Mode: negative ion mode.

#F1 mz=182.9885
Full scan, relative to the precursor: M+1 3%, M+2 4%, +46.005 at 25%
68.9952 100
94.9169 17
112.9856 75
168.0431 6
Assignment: Composition C3HF6O2-; not identified further. Likely class: Organooxygen compounds. tR 584 s. CE 40.
Peak formulas, by exact mass: 112.9856: C2F3O2- (loss of CHF3); 68.9952: CF3- (loss of C2HF3O2)

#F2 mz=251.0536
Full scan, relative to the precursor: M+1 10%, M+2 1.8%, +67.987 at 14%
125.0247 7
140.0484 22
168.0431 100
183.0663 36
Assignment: C10H12NaO6-; most likely C9H12O4 as [M-H+HCOONa]-. No structure assigned. Another ion of the same compound would help confirm this. tR 595 s. CE 40.
Peak formulas, by exact mass: 183.0663: C9H11O4- (loss of CHNaO2); 168.0431: C8H8O4-•; 140.0484: C7H8O3-•; 125.0247: C6H5O3- (loss of C4H7NaO3)

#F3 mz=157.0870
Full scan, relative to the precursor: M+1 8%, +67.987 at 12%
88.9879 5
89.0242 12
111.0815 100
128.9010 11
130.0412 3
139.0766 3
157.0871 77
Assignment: Composition C8H13O3-; not identified further. tR 575 s. CE 40.
Peak formulas, by exact mass: 157.0871: C8H13O3- precursor; 111.0815: C7H11O- (loss of CH2O2); 89.0242: C3H5O3- (loss of C5H8)

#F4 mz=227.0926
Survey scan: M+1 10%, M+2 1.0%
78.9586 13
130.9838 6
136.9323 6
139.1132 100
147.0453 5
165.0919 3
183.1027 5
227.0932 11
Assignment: C11H15O5-; most likely C11H16O5 as [M-H]-. No structure assigned. tR 570 s. CE 40.
Peak formulas, by exact mass: 227.0932: C11H15O5- precursor; 183.1027: C10H15O3- (loss of CO2); 147.0453: C9H7O2- (loss of C2H8O3); 139.1132: C9H15O- (loss of C2O4)

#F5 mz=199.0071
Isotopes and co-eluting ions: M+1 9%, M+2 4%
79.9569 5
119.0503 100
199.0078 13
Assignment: C8H7O4S-; most likely C8H8O4S as [M-H]-. No structure assigned. tR 563 s. CE 40.
Candidates for C8H8O4S [M-H]-, with the chance of each: 19% (3-ethenylphenyl)oxidanesulfonic acid, C=Cc1cccc(OS(=O)(=O)O)c1; 9% 4-vinylphenol sulfate, C=Cc1ccc(OS(=O)(=O)O)cc1; 4% 2-phenylethenyl hydrogen sulfate, O=S(=O)(O)OC=Cc1ccccc1; 68% something else
Peak formulas, by exact mass: 199.0078: C8H7O4S- precursor; 119.0503: C8H7O- (loss of SO3)

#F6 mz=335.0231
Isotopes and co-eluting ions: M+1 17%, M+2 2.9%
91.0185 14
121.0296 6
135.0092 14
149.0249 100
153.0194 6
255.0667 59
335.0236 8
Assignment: C15H11O7S-; most likely C15H12O7S as [M-H]-. No structure assigned. tR 572 s. CE 40.
Candidates for C15H12O7S [M-H]-, with the chance of each: 12% O=C1c2ccc(O)cc2OCC1c1ccc(OS(=O)(=O)O)cc1 (in silico); 4% O=C1c2ccc(OS(=O)(=O)O)cc2OCC1c1ccc(O)cc1 (in silico); 84% something else
Peak formulas, by exact mass: 335.0236: C15H11O7S- precursor; 255.0667: C15H11O4- (loss of SO3); 153.0194: C7H5O4- (loss of C8H6O3S); 149.0249: C8H5O3- (loss of C7H6O4S); 121.0296: C7H5O2-

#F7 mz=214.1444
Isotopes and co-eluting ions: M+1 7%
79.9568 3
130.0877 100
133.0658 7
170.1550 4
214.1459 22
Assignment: C11H20NO3-; most likely C11H21NO3 as [M-H]-. No structure assigned. tR 600 s. CE 40.
Peak formulas, by exact mass: 214.1459: C11H20NO3- precursor; 133.0658: C9H9O- (loss of C2H11NO2); 130.0877: C6H12NO2- (loss of C5H8O)

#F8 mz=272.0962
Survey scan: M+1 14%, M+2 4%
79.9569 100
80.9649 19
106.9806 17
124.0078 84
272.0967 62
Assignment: C12H18NO4S-; most likely C12H19NO4S as [M-H]-. No structure assigned. tR 588 s. CE 40.
Peak formulas, by exact mass: 272.0967: C12H18NO4S- precursor; 124.0078: C2H6NO3S- (loss of C10H12O); 106.9806: C2H3O3S- (loss of C10H15NO); 80.9649: HO3S- (loss of C12H17NO)

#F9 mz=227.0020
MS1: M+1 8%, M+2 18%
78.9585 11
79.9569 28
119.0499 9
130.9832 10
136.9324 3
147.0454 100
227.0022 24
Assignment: C9H7O5S-; most likely C9H8O5S as [M-H]-. No structure assigned. tR 577 s. CE 40.
Candidates for C9H8O5S [M-H]-, with the chance of each: 10% {4-[(1E)-3-oxoprop-1-en-1-yl]phenyl}oxidanesulfonic acid, O=CC=Cc1ccc(OS(=O)(=O)O)cc1; 90% something else
Peak formulas, by exact mass: 227.0022: C9H7O5S- precursor; 147.0454: C9H7O2- (loss of SO3); 119.0499: C8H7O- (loss of CO4S)

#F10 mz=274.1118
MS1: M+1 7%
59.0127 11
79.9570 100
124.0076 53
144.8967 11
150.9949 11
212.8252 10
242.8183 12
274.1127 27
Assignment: Composition C12H20NO4S-; not identified further. Another ion of the same compound would help confirm this. tR 592 s. CE 40.
Peak formulas, by exact mass: 274.1127: C12H20NO4S- precursor; 124.0076: C2H6NO3S- (loss of C10H14O)

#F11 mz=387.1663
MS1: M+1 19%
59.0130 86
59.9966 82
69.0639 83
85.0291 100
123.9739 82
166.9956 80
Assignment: No annotation. tR 589 s. CE 40.

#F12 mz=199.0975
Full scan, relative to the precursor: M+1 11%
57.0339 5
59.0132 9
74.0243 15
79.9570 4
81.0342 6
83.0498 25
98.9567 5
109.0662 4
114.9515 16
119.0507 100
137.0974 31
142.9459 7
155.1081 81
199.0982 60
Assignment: C10H15O4-; most likely C10H16O4 as [M-H]-. No structure assigned. tR 575 s. CE 40.
Peak formulas, by exact mass: 199.0982: C10H15O4- precursor; 155.1081: C9H15O2- (loss of CO2); 137.0974: C9H13O- (loss of CH2O3); 119.0507: C8H7O- (loss of C2H8O3); 109.0662: C7H9O- (loss of C3H6O3); 83.0498: C5H7O- (loss of C5H8O3); 81.0342: C5H5O- (loss of C5H10O3); 59.0132: C2H3O2- (loss of C8H12O2); 57.0339: C3H5O- (loss of C7H10O3)

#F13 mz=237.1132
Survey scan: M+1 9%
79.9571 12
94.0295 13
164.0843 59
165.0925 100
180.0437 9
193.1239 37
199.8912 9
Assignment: C13H17O4-; most likely C13H18O4 as [M-H]-. No structure assigned. tR 583 s. CE 40.
Candidates for C13H18O4 [M-H]-, with the chance of each: 39% 2-(3-tert-butyl-4-hydroxyphenoxy)propanoic acid, CC(Oc1ccc(O)c(C(C)(C)C)c1)C(=O)O; 61% something else
Peak formulas, by exact mass: 193.1239: C12H17O2- (loss of CO2); 165.0925: C10H13O2- (loss of C3H4O2); 164.0843: C10H12O2-•

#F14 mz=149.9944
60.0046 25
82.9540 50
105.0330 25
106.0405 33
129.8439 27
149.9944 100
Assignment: No annotation. tR 588 s. CE 40.

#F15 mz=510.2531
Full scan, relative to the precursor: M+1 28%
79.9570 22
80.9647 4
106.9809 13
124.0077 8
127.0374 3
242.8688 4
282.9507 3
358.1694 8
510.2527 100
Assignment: C26H40NO7S-; most likely C26H41NO7S as [M-H]-. No structure assigned. Likely class: Steroids and steroid derivatives. tR 566 s. CE 40.
Peak formulas, by exact mass: 510.2527: C26H40NO7S- precursor; 358.1694: C17H28NO5S- (loss of C9H12O2); 124.0077: C2H6NO3S-; 106.9809: C2H3O3S-; 80.9647: HO3S-

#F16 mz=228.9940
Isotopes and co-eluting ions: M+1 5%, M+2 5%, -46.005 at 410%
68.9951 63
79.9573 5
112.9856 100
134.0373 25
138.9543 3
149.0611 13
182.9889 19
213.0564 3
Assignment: Composition C4H3F6O4-; not identified further. tR 568 s. CE 40.
Peak formulas, by exact mass: 182.9889: C3HF6O2- (loss of CH2O2); 112.9856: C2F3O2- (loss of C2H3F3O2); 68.9951: CF3- (loss of C3H3F3O4)

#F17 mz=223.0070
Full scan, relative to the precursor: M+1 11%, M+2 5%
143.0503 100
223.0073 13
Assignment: C10H7O4S-; most likely C10H8O4S as [M-H]-. No structure assigned. tR 598 s. CE 40.
Candidates for C10H8O4S [M-H]-, with the chance of each: 19% 2-naphthyl sulfate, O=S(=O)(O)Oc1ccc2ccccc2c1; 9% naphthalen-1-yl hydrogen sulfate, O=S(=O)(O)Oc1cccc2ccccc12; 72% something else
Peak formulas, by exact mass: 223.0073: C10H7O4S- precursor; 143.0503: C10H7O- (loss of SO3)

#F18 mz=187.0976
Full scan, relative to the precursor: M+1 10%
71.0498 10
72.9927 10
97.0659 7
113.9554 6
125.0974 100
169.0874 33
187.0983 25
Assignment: C9H15O4-; most likely C9H16O4 as [M-H]-. No structure assigned. tR 565 s. CE 40.
Candidates for C9H16O4 [M-H]-, with the chance of each: 15% CCCCCC(=O)CC(O)C(=O)O (in silico); 12% Azelaic acid, O=C(O)CCCCCCCC(=O)O; 73% something else
Peak formulas, by exact mass: 187.0983: C9H15O4- precursor; 169.0874: C9H13O3- (loss of H2O); 125.0974: C8H13O- (loss of CH2O3); 97.0659: C6H9O- (loss of C3H6O3); 72.9927: C2HO3- (loss of C7H14O); 71.0498: C4H7O- (loss of C5H8O3)

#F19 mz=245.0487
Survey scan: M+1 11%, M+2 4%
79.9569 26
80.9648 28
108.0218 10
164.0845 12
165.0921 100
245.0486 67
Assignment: Composition C10H13O5S-; not identified further. tR 584 s. CE 40.
Peak formulas, by exact mass: 245.0486: C10H13O5S- precursor; 165.0921: C10H13O2- (loss of SO3); 164.0845: C10H12O2-•; 108.0218: C6H4O2-•; 80.9648: HO3S- (loss of C10H12O2)

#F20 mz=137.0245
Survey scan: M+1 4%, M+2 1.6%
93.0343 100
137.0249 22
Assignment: C7H5O3-; most likely C7H6O3 as [M-H]-. No structure assigned. tR 598 s. CE 40.
Candidates for C7H6O3 [M-H]-, with the chance of each: 18% Salicylic acid, O=C(O)c1ccccc1O; 18% 4-Hydroxybenzoic acid, O=C(O)c1ccc(O)cc1; 5% 3-hydroxybenzoic acid, O=C(O)c1cccc(O)c1; 59% something else
Peak formulas, by exact mass: 137.0249: C7H5O3- precursor; 93.0343: C6H5O- (loss of CO2)

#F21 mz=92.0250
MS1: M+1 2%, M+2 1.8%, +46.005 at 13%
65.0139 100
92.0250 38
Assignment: C4H2N3-; most likely C4H3N3 as [M-H]-. No structure assigned. tR 585 s. CE 40.
Candidates for C4H3N3 [M-H]-, with the chance of each: 29% 2-(aminomethylidene)propanedinitrile, N#CC(C#N)=CN; 5% 2-aminobut-2-enedinitrile, N#CC=C(N)C#N; 4% 1H-pyrazole-4-carbonitrile, N#Cc1cn[nH]c1; 62% something else
Peak formulas, by exact mass: 92.0250: C4H2N3- precursor; 65.0139: C3HN2- (loss of HCN)

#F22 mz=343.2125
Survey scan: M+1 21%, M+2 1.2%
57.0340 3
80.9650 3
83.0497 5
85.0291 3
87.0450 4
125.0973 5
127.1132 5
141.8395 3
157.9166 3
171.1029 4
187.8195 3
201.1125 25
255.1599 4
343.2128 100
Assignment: C18H31O6-; most likely C18H32O6 as [M-H]-. No structure assigned. tR 570 s. CE 40.
Candidates for C18H32O6 [M-H]-, with the chance of each: 27% delta14-9-PhytoF, CCC(O)C=CC(O)C1CC(O)C(CCCCCCCC(=O)O)O1; 3% delta10-13-PhytoF, CCC1OC(C(O)C=CC(O)CCCCCCCC(=O)O)CC1O; 70% something else
Peak formulas, by exact mass: 343.2128: C18H31O6- precursor; 255.1599: C14H23O4- (loss of C4H8O2); 201.1125: C10H17O4- (loss of C8H14O2); 171.1029: C9H15O3- (loss of C9H16O3); 127.1132: C8H15O-; 125.0973: C8H13O-; 87.0450: C4H7O2-; 85.0291: C4H5O2-; 83.0497: C5H7O-; 57.0340: C3H5O-

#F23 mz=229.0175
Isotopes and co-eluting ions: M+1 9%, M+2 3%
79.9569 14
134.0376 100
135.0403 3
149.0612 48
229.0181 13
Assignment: C9H9O5S-; most likely C9H10O5S as [M-H]-. No structure assigned. Likely class: Organic sulfuric acids and derivatives. tR 563 s. CE 40.
Candidates for C9H10O5S [M-H]-, with the chance of each: 49% 4-vinylguaiacol sulfate, C=Cc1ccc(OS(=O)(=O)O)c(OC)c1; 51% something else
Peak formulas, by exact mass: 229.0181: C9H9O5S- precursor; 149.0612: C9H9O2- (loss of SO3); 134.0376: C8H6O2-•

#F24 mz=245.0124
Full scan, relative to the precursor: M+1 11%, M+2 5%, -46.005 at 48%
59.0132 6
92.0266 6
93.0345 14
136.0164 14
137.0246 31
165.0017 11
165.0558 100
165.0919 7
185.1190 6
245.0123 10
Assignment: Composition C9H9O6S-; not identified further. tR 572 s. CE 40.
Peak formulas, by exact mass: 245.0123: C9H9O6S- precursor; 165.0558: C9H9O3- (loss of SO3); 165.0017: C8H5O2S- (loss of CH4O4); 137.0246: C7H5O3- (loss of C2H4O3S); 136.0164: C7H4O3-•; 93.0345: C6H5O- (loss of C3H4O5S); 59.0132: C2H3O2- (loss of C7H6O4S)

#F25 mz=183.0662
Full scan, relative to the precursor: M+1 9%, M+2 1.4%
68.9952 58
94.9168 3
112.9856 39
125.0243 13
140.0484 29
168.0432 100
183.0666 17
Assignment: C9H11O4-; most likely C9H12O4 as [M-H]-. No structure assigned. Likely class: Organooxygen compounds. tR 598 s. CE 40.
Candidates for C9H12O4 [M-H]-, with the chance of each: 5% COC1=C(O)C(=O)C(C)C(C)C1=O (in silico); 4% 2,3-dimethoxy-5-methylcyclohex-2-ene-1,4-dione, COC1=C(OC)C(=O)C(C)CC1=O; 3% COC1=C(O)C(=O)CC(C)(C)C1=O (in silico); 88% something else
Peak formulas, by exact mass: 183.0666: C9H11O4- precursor; 168.0432: C8H8O4-•; 140.0484: C7H8O3-•; 125.0243: C6H5O3- (loss of C3H6O)

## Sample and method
Source: Canis lupus familiaris
Instrument: Thermo Q Exactive Orbitrap
Study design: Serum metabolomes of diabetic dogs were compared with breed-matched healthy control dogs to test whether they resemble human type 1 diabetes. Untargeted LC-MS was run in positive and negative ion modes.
Material: serum
Sample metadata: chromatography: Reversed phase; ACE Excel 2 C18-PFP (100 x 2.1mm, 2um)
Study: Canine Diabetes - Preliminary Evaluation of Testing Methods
